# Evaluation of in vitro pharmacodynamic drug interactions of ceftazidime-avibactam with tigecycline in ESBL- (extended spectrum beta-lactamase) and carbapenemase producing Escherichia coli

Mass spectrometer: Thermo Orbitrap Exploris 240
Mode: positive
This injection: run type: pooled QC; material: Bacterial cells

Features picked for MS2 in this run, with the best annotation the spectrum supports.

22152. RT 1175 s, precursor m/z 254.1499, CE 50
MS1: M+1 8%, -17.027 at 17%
strong [> 40 %]: 70.0650 [C4H8N+] 84.0811 [C5H10N+] 125.0707 [C6H9N2O+] 195.1140 209.1286 [C11H17N2O2+ (loss of CH3NO)]
Interpretation: The ion is C12H20N3O3+. Likely class: Carboxylic acids and derivatives. Confidence 0.92.

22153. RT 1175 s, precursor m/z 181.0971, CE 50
strong [> 40 %]: 70.0650 [C4H8N+] 181.0970 [precursor] | medium [10–40 %]: 60.0034 84.0443 [C4H6NO+ (loss of C5H7NO)] 125.0711 [C6H9N2O+ (loss of C3H4O)] 153.1394
Interpretation: The ion is C9H13N2O2+. Confidence 1.00.
Possible structures (probability): CC=C1NC(=O)C2CCCN2C1=O as [M+H]+ 0.07 | O=C(O)CCC1NC(=O)C2CCCN12 as [M+H-H2O]+ (in silico) 0.03 | other 0.90

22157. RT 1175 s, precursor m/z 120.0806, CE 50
strong [> 40 %]: 103.0541 [C8H7+ (loss of NH3)] 120.0807 [precursor] | medium [10–40 %]: 74.0600 | weak [≤ 10 %]: 56.0495 [C3H6N+ (loss of C5H4)] 77.0388 91.0541 [C7H7+ (loss of CH3N)] 93.0696 [C7H9+ (loss of HCN)] 95.0491 102.0548 105.0445
Interpretation: The ion is C8H10N+. Possibly formed in the source. Confidence 1.00.

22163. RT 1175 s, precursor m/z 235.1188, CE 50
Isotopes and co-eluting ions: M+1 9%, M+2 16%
strong [> 40 %]: 110.0714 [C5H8N3+ histidine immonium] 235.1195 [precursor] | medium [10–40 %]: 59.0048 70.0652 [C4H8N+ pyrrolinium (proline/pyrrolidine immonium)] 82.0528
Interpretation: [M+H]+ of C11H14N4O2: Cyclo(his-pro), O=C1C(Cc2cnc[nH]2)N=C(O)C2CCCN12. Likely class: Carboxylic acids and derivatives. Confidence 0.96.
Possible structures for C11H14N4O2 [M+H]+ (probability): Cyclo(his-pro), O=C1C(Cc2cnc[nH]2)N=C(O)C2CCCN12 0.96 | other 0.04

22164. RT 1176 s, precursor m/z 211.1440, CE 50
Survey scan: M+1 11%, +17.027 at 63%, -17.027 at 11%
strong [> 40 %]: 70.0650 [C4H8N+] 98.0599 [C5H8NO+] | medium [10–40 %]: 72.0810 [C4H10N+] 86.0967 [C5H12N+] 111.0555 [C5H7N2O+] 138.1270 [C9H16N+ (loss of C2H3NO2)] 211.1443 [precursor] | weak [≤ 10 %]: 112.8915 126.0551 [C6H8NO2+ (loss of C5H11N)] 180.0053
Interpretation: The ion is C11H19N2O2+. Likely class: Carboxylic acids and derivatives. Confidence 1.00.

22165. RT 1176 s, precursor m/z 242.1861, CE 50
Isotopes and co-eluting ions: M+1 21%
strong [> 40 %]: 84.0808 [C5H10N+] 86.0965 [C5H12N+] 225.1590 [C12H21N2O2+ (loss of NH3)] | medium [10–40 %]: 85.0399 [C3H5N2O+] 112.0755 [C6H10NO+] 113.1078 [C6H13N2+] 126.1257 141.1025 [C7H13N2O+] 197.1645 [C11H21N2O+ (loss of CH3NO)] 242.1861 [precursor]
Interpretation: The ion is C12H24N3O2+. Confidence 0.98.

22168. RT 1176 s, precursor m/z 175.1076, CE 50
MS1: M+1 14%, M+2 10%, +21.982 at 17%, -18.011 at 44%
strong [> 40 %]: 84.0809 [C5H10N+ (loss of C2H5NO3)] 90.0062 112.0759 [C6H10NO+ (loss of CH5NO2)] | medium [10–40 %]: 88.9958 132.9109
Interpretation: Ion C7H15N2O3+, likely [M+H]+ of C7H14N2O3; structure open. Likely class: Carboxylic acids and derivatives. Confidence 0.91.
Possible structures for C7H14N2O3 [M+H]+ (probability): N-epsilon-Formyl-L-lysine, NC(CCCCNC=O)C(=O)O 0.42 | other 0.58

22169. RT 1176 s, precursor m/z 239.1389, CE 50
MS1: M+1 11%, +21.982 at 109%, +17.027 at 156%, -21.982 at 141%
strong [> 40 %]: 56.9391 70.0651 [C4H8N+] 98.0605 [C5H8NO+] 119.0616 126.0556 [C6H8NO2+]
Interpretation: The ion is C12H19N2O3+. Confidence 0.93.

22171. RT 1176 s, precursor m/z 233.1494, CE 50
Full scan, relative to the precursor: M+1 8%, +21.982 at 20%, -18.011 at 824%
strong [> 40 %]: 74.0600 [C3H8NO+] 86.0965 [C5H12N+] 97.1324 | medium [10–40 %]: 104.1036
Interpretation: The ion is C10H21N2O4+. Likely class: Carboxylic acids and derivatives. Confidence 0.99.

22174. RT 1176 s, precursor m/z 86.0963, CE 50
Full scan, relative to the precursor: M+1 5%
strong [> 40 %]: 86.0964 [precursor] | medium [10–40 %]: 44.0494 [C2H6N+ (loss of C3H6)] 69.0698 [C5H9+ (loss of NH3)] | weak [≤ 10 %]: 41.0385 [C3H5+ (loss of C2H7N)] 42.0337 [C2H4N+ (loss of C3H8)] 43.0542 [C3H7+ (loss of C2H5N)] 57.0573 58.0651 69.0332
Interpretation: The ion is C5H12N+. Confidence 1.00.

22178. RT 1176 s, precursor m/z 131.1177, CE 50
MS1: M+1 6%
strong [> 40 %]: 69.0698 [C5H9+ (loss of CH6N2O)] 86.0964 [C5H12N+ (loss of CH3NO)] 114.0915 [C6H12NO+ (loss of NH3)] | medium [10–40 %]: 46.0287 [CH4NO+ (loss of C5H11N)] 58.0288 [C2H4NO+ (loss of C4H11N)] 72.0807 [C4H10N+ (loss of C2H5NO)] 85.0480 85.0843 103.0543 131.1183 [precursor]
Interpretation: Ion C6H15N2O+, likely [M+H]+ of C6H14N2O; structure open. Likely class: Carboxylic acids and derivatives. Confidence 0.97.
Possible structures for C6H14N2O [M+H]+ (probability): N-(5-aminopentyl)formamide, NCCCCCNC=O 0.45 | other 0.55

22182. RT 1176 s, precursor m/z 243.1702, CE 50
strong [> 40 %]: 84.0808 [C5H10N+] 98.0965 [C6H12N+] | medium [10–40 %]: 50.9660 70.0652 [C4H8N+] 84.0444 [C4H6NO+] 86.0964 [C5H12N+] 98.0601 [C5H8NO+] 132.0337 132.1020 [C6H14NO2+] 202.7948
Interpretation: The ion is C12H23N2O3+. Confidence 0.96.

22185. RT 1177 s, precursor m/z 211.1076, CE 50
strong [> 40 %]: 70.0651 [C4H8N+] 98.0600 [C5H8NO+] | medium [10–40 %]: 86.0962 [C5H12N+] 111.0556 [C5H7N2O+] | weak [≤ 10 %]: 72.0809 [C4H10N+] 177.9708 183.1464
Interpretation: The ion is C10H15N2O3+. Confidence 0.99.
Possible structures for C10H14N2O3 [M+H]+ (probability): Cyclic-Pro-hyp, O=C1C2CC(O)CN2C(=O)C2CCCN12 0.10 | other 0.90

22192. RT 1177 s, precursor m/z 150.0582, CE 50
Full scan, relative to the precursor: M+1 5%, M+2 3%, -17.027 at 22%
strong [> 40 %]: 56.0494 [C3H6N+ (loss of C2H6O2S)] 61.0105 [C2H5S+ (loss of C3H7NO2)] | medium [10–40 %]: 104.0531 [C4H10NS+ (loss of CH2O2)] 133.0317 [C5H9O2S+ (loss of NH3)] | weak [≤ 10 %]: 43.9781 87.0263 [C4H7S+ (loss of CH5NO2)]
Interpretation: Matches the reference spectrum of Methionine. Formula C5H11NO2S, ion [M+H]+, structure CSCCC(N)C(=O)O. Class: Organic acids and derivatives > Carboxylic acids and derivatives.

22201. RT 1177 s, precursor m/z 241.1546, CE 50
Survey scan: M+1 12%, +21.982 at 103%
strong [> 40 %]: 72.0808 [C4H10N+] 86.0967 [C5H12N+] | medium [10–40 %]: 70.0650 [C4H8N+] 88.9556 141.0182 142.0445 241.1541 [precursor]
Interpretation: The ion is C12H21N2O3+. Confidence 0.99.

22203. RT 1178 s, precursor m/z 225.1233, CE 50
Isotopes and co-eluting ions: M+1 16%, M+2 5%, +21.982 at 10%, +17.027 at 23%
strong [> 40 %]: 50.9721 84.0446 [C4H6NO+] 86.0965 [C5H12N+] 111.0554 [C5H7N2O+]
Interpretation: The ion is C11H17N2O3+. Confidence 0.99.

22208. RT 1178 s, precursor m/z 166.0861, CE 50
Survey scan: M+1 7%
strong [> 40 %]: 120.0807 [C8H10N+ (loss of CH2O2)] | medium [10–40 %]: 103.0541 [C8H7+ (loss of CH5NO2)] | weak [≤ 10 %]: 79.0541 [C6H7+ (loss of C3H5NO2)] 93.0699 [C7H9+ (loss of C2H3NO2)] 107.0499 [C7H7O+ (loss of C2H5NO)] 131.0501 [C9H7O+ (loss of H2O + NH3)]
Interpretation: Putatively Phenylalanine (C9H11NO2, [M+H]+): NC(Cc1ccccc1)C(=O)O. Compound class: Organic acids and derivatives / Carboxylic acids and derivatives.

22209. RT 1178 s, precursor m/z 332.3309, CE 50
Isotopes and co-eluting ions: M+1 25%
strong [> 40 %]: 91.0541 [C7H7+] | medium [10–40 %]: 58.0651 [C3H8N+] 240.2686 [C16H34N+ (loss of C7H8)] 332.3310 [precursor]
Interpretation: Benzyl-dimethyl-tetradecylammonium, CCCCCCCCCCCCCC[N+](C)(C)Cc1ccccc1 or a close isomer (C23H42N, [M]+). Likely class: Benzene and substituted derivatives. Confidence 0.97.
Possible structures for C23H42N [M]+ (probability): Benzyl-dimethyl-tetradecylammonium, CCCCCCCCCCCCCC[N+](C)(C)Cc1ccccc1 0.97 | other 0.03

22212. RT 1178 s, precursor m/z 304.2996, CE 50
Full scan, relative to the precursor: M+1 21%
strong [> 40 %]: 91.0541 [C7H7+] | medium [10–40 %]: 58.0651 [C3H8N+] 212.2376 [C14H30N+ (loss of C7H8)] 304.2999 [precursor]
Interpretation: Benzododecinium, CCCCCCCCCCCC[N+](C)(C)Cc1ccccc1 or a close isomer (C21H38N, [M]+). Likely class: Benzene and substituted derivatives. Confidence 0.97.
Possible structures for C21H38N [M]+ (probability): Benzododecinium, CCCCCCCCCCCC[N+](C)(C)Cc1ccccc1 0.97 | other 0.03

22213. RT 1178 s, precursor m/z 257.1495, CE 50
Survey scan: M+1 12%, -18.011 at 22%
strong [> 40 %]: 98.0600 [C5H8NO+] 98.0963 [C6H12N+] | medium [10–40 %]: 70.0653 [C4H8N+] 126.0553 [C6H8NO2+] | weak [≤ 10 %]: 184.7991
Interpretation: Ion C12H21N2O4+, likely [M+H]+ of C12H20N2O4; structure open. Likely class: Carboxylic acids and derivatives. Confidence 0.75.
Possible structures for C12H20N2O4 [M+H]+ (probability): CCC(C)C(NC(=O)CN1CCCC1=O)C(=O)O 0.10 | CC(C)CC(NC(=O)C1CCCN1C=O)C(=O)O (in silico) 0.06 | CCC(C)C(NC(=O)C1CCCN1C=O)C(=O)O (in silico) 0.05 | CC(C)CC(NC(=O)CN1CCCC1=O)C(=O)O 0.03 | other 0.76

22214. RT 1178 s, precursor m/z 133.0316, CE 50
strong [> 40 %]: 61.0106 [C2H5S+ (loss of C3H4O2)] 87.0262 [C4H7S+ (loss of CH2O2)] | medium [10–40 %]: 44.9793 [CHS+ (loss of C4H8O2)] 57.0334 [C3H5O+ (loss of C2H4OS)] 87.1000 133.0321 [precursor] | weak [≤ 10 %]: 53.0384 [C4H5+ (loss of CH4O2S)] 58.9953 [C2H3S+ (loss of C3H6O2)] 75.0271 [C3H7S+ (loss of C2H2O2)] 85.0285 [C4H5O2+ (loss of CH4S)]
Interpretation: Ion C5H9O2S+, likely [M+H]+ of C5H8O2S; structure open. Confidence 0.91.
Possible structures for C5H8O2S [M+H]+ (probability): 3-methylsulfanyloxolan-2-one, CSC1CCOC1=O 0.42 | other 0.58

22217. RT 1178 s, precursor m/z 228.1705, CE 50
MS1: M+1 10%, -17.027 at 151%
strong [> 40 %]: 70.0648 [C4H8N+] 72.0809 [C4H10N+] 84.0809 [C5H10N+] 99.0923 [C5H11N2+] 112.0758 [C6H10NO+] 127.0866 [C6H11N2O+] 211.1445 [C11H19N2O2+ (loss of NH3)]
Interpretation: The ion is C11H22N3O2+. Confidence 0.97.

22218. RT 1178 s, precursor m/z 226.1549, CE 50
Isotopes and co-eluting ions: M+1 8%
strong [> 40 %]: 70.0652 [C4H8N+] 125.0710 [C6H9N2O+] 209.1286 [C11H17N2O2+ (loss of NH3)] | medium [10–40 %]: 84.0810 [C5H10N+] 181.1320 199.9401
Interpretation: Ion C11H20N3O2+, likely [M+H]+ of C11H19N3O2; structure open. Likely class: Carboxylic acids and derivatives. Confidence 0.81.
Possible structures for C11H19N3O2 [M+H]+ (probability): NCCCCC1NC(=O)C2CCCN2C1=O 0.30 | other 0.70

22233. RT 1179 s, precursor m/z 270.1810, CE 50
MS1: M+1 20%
strong [> 40 %]: 84.0808 [C5H10N+] 86.0968 [C5H12N+] 112.0756 [C6H10NO+] 113.1078 [C6H13N2+] 211.1435 [C11H19N2O2+ (loss of C2H5NO)] 225.1600 [C12H21N2O2+ (loss of CH3NO)] | medium [10–40 %]: 85.0398 [C3H5N2O+] 242.1861 [C12H24N3O2+ (loss of CO)]
Interpretation: Tentative composition C13H24N3O3+. Confidence 0.58.

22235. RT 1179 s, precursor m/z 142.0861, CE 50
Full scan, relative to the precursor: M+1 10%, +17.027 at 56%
strong [> 40 %]: 70.0650 [C4H8N+ (loss of C3H4O2)] 96.0809 [C6H10N+ (loss of CH2O2)] 142.0862 [precursor] | medium [10–40 %]: 114.0911 [C6H12NO+ (loss of CO)]
Interpretation: The ion is C7H12NO2+. Confidence 1.00.
Possible structures for C7H11NO2 [M+H]+ (probability): CC1OC(=O)C2CCCN12 0.18 | other 0.82

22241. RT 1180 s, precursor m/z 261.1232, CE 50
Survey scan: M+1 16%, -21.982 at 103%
strong [> 40 %]: 70.0651 [C4H8N+] 94.0878 101.1114 107.0492 [C7H7O+] 120.0808 [C8H10N+] 136.0752 [C8H10NO+]
Interpretation: cyclo(tyrosyl-prolyl), O=C1NC(Cc2ccc(O)cc2)C(=O)N2CCCC12 or a close isomer (C14H16N2O3, [M+H]+). Likely class: Carboxylic acids and derivatives. Confidence 0.93.
Possible structures for C14H16N2O3 [M+H]+ (probability): cyclo(tyrosyl-prolyl), O=C1NC(Cc2ccc(O)cc2)C(=O)N2CCCC12 0.35 | other 0.65

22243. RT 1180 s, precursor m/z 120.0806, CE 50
strong [> 40 %]: 103.0542 [C8H7+ (loss of NH3)] 120.0807 [precursor] | weak [≤ 10 %]: 56.0494 [C3H6N+ (loss of C5H4)] 74.0600 91.0544 [C7H7+ (loss of CH3N)] 93.0699 [C7H9+ (loss of HCN)] 95.0491 99.0339 102.0552 105.0445
Interpretation: The ion is C8H10N+. Possibly formed in the source. Confidence 1.00.

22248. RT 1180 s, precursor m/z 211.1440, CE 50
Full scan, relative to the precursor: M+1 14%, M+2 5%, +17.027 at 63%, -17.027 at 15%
strong [> 40 %]: 70.0650 [C4H8N+] 98.0600 [C5H8NO+] | medium [10–40 %]: 84.0442 [C4H6NO+] 86.0965 [C5H12N+] 111.0557 [C5H7N2O+] 126.0552 [C6H8NO2+ (loss of C5H11N)] 211.1445 [precursor]
Interpretation: The ion is C11H19N2O2+. Likely class: Carboxylic acids and derivatives. Confidence 1.00.

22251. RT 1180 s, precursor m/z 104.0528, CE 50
strong [> 40 %]: 56.0494 [C3H6N+ (loss of CH4S)] 61.0106 [C2H5S+ (loss of C2H5N)] | weak [≤ 10 %]: 57.0335 58.0652 [C3H8N+ (loss of CH2S)] 94.0005
Interpretation: Ion C4H10NS+, likely [M+H]+ of C4H9NS; structure open. Confidence 0.94.
Possible structures for C4H9NS [M+H]+ (probability): CSCCC=N (in silico) 0.17 | 1-(methylsulfanylmethyl)aziridine, CSCN1CC1 0.10 | N-(methylsulfanylmethyl)ethenamine, C=CNCSC 0.05 | other 0.68

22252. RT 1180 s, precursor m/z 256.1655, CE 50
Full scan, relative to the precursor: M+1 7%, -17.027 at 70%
strong [> 40 %]: 72.0808 [C4H10N+] 84.0808 [C5H10N+] 112.0758 [C6H10NO+] 127.0865 [C6H11N2O+] 211.1446 [C11H19N2O2+ (loss of CH3NO)]
Interpretation: The ion is C12H22N3O3+. Likely class: Carboxylic acids and derivatives. Confidence 0.99.

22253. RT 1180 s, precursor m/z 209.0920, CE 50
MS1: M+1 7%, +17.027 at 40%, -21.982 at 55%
strong [> 40 %]: 70.0652 [C4H8N+] 84.0446 [C4H6NO+] | medium [10–40 %]: 181.0969 [C9H13N2O2+ (loss of CO)] 184.1725
Interpretation: The ion is C10H13N2O3+. Likely class: Carboxylic acids and derivatives. Confidence 1.00.
Possible structures (probability): 1,7-diazatricyclo[7.3.0.03,7]dodecane-2,6,8-trione, O=C1C2CCC(=O)N2C(=O)C2CCCN12 as [M+H]+ 0.21 | Cyclo(Pro-Glu), O=C(O)CCC1NC(=O)C2CCCN2C1=O as [M+H-H2O]+ 0.10 | PyroGlu-Pro, O=C1CCC(C(=O)N2CCCC2C(=O)O)N1 as [M+H-H2O]+ 0.06 | other 0.63

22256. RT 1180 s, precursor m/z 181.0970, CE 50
strong [> 40 %]: 70.0652 [C4H8N+] | medium [10–40 %]: 135.0106 142.8936 181.0968 [precursor]
Interpretation: The ion is C9H13N2O2+. Confidence 0.93.

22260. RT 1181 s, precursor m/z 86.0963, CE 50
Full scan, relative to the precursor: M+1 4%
strong [> 40 %]: 86.0964 [precursor] | medium [10–40 %]: 44.0494 [C2H6N+ (loss of C3H6)] 69.0698 [C5H9+ (loss of NH3)] | weak [≤ 10 %]: 41.0385 [C3H5+ (loss of C2H7N)] 42.0337 [C2H4N+ (loss of C3H8)] 43.0542 [C3H7+ (loss of C2H5N)] 57.0572 69.0333
Interpretation: The ion is C5H12N+. Confidence 1.00.

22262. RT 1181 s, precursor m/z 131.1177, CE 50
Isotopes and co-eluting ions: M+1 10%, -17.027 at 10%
strong [> 40 %]: 69.0698 [C5H9+ (loss of CH6N2O)] 86.0964 [C5H12N+ (loss of CH3NO)] 114.0913 [C6H12NO+ (loss of NH3)] | medium [10–40 %]: 41.0385 [C3H5+ (loss of C3H10N2O)] 46.0287 [CH4NO+ (loss of C5H11N)] 58.0288 [C2H4NO+ (loss of C4H11N)] 85.0480 85.0842 103.0544 131.1181 [precursor]
Interpretation: Ion C6H15N2O+, likely [M+H]+ of C6H14N2O; structure open. Likely class: Carboxylic acids and derivatives. Confidence 0.97.
Possible structures for C6H14N2O [M+H]+ (probability): N-(5-aminopentyl)formamide, NCCCCCNC=O 0.45 | other 0.55

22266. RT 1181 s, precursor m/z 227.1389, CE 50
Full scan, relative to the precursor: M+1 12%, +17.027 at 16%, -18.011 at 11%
strong [> 40 %]: 52.9011 56.9223 58.0651 [C3H8N+] 68.0494 [C4H6N+] 70.0650 [C4H8N+] 72.0803 [C4H10N+] 86.0961 [C5H12N+] 181.1338 [C10H17N2O+ (loss of CH2O2)]
Interpretation: Ion C11H19N2O3+, likely [M+H]+ of C11H18N2O3; structure open. Likely class: Carboxylic acids and derivatives. Confidence 0.93.
Possible structures for C11H18N2O3 [M+H]+ (probability): cyclo(L-Leu-L-4-Hyp), CC(C)CC1NC(=O)C2CC(O)CN2C1=O 0.12 | CC(C)CC1NC(=O)C2C(O)CCN2C1=O 0.10 | CCC(C)C1NC(=O)C2C(O)CCN2C1=O 0.07 | CCC(C)C1NC(=O)C2CCC(O)N2C1=O 0.04 | Staphyloamide A, CCC(C)C1NC(=O)C2(O)CCCN2C1=O 0.04 | other 0.63

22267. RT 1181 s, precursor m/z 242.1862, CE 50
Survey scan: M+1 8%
strong [> 40 %]: 84.0808 [C5H10N+] 86.0964 [C5H12N+] 141.1029 [C7H13N2O+] 225.1595 [C12H21N2O2+ (loss of NH3)] | medium [10–40 %]: 85.0396 [C3H5N2O+] 112.0752 [C6H10NO+] 197.1649 [C11H21N2O+ (loss of CH3NO)] 242.1853 [precursor]
Interpretation: The ion is C12H24N3O2+. Confidence 0.98.

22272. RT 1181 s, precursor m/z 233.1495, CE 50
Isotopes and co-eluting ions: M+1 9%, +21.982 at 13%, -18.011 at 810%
strong [> 40 %]: 57.9058 74.0601 [C3H8NO+] 86.0964 [C5H12N+] 203.9636
Interpretation: The ion is C10H21N2O4+. Likely class: Carboxylic acids and derivatives. Confidence 0.99.

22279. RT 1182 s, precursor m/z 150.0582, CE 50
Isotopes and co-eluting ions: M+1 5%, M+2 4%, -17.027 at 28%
strong [> 40 %]: 56.0494 [C3H6N+ (loss of C2H6O2S)] 61.0106 [C2H5S+ (loss of C3H7NO2)] | medium [10–40 %]: 87.0261 [C4H7S+ (loss of CH5NO2)] 104.0530 [C4H10NS+ (loss of CH2O2)] 133.0316 [C5H9O2S+ (loss of NH3)] | weak [≤ 10 %]: 112.1191
Interpretation: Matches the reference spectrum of Methionine. Formula C5H11NO2S, ion [M+H]+, structure CSCCC(N)C(=O)O. Compound class: Organic acids and derivatives > Carboxylic acids and derivatives.
